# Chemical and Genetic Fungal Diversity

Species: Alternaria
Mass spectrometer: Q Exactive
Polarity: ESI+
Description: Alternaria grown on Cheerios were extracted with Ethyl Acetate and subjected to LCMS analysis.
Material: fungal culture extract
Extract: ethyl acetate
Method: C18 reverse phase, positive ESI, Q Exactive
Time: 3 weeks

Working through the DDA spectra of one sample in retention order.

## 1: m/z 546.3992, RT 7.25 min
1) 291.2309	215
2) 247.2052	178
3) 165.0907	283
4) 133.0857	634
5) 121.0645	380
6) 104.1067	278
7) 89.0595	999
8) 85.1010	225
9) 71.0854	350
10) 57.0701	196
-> Ion formula C29H56NO8+; adduct and structure open. Class: Phenol ethers. (p = 1.00).
Fragment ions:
m/z 57.0701 C4H9+
m/z 71.0854 C5H11+
m/z 85.1010 C6H13+
m/z 121.0645 C8H9O+
m/z 165.0907 C10H13O2+
m/z 247.2052 C17H27O+
m/z 291.2309 C19H31O2+

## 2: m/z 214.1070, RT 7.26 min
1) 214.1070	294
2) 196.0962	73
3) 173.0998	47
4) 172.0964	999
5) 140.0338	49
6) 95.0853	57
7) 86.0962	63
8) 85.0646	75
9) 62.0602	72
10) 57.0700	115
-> Ion formula C10H16NO4+; adduct and structure open. Possibly formed in the source. (p = 1.00).
Fragment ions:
m/z 57.0700 C4H9+ loss of C6H7NO4
m/z 62.0602 C2H8NO+ loss of C8H8O3
m/z 85.0646 C5H9O+ loss of C5H7NO3
m/z 86.0962 C5H12N+ loss of C5H4O4
m/z 95.0853 C7H11+ loss of C3H5NO4
m/z 140.0338 C6H6NO3+ loss of C4H10O
m/z 172.0964 C8H14NO3+ loss of C2H2O
m/z 196.0962 C10H14NO3+ loss of H2O
m/z 214.1070 C10H16NO4+ (precursor)

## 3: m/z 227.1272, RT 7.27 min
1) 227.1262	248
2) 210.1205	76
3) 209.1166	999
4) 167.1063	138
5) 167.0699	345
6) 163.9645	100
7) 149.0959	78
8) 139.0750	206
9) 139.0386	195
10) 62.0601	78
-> Likely formula C12H18O4 ([M+H]+, ion C12H19O4+). (p = 0.98).
Fragment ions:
m/z 139.0386 C7H7O3+ loss of C5H12O
m/z 139.0750 C8H11O2+ loss of C4H8O2
m/z 149.0959 C10H13O+ loss of C2H6O3
m/z 167.0699 C9H11O3+ loss of C3H8O
m/z 167.1063 C10H15O2+ loss of C2H4O2
m/z 209.1166 C12H17O3+ loss of H2O
m/z 227.1262 C12H19O4+ (precursor)
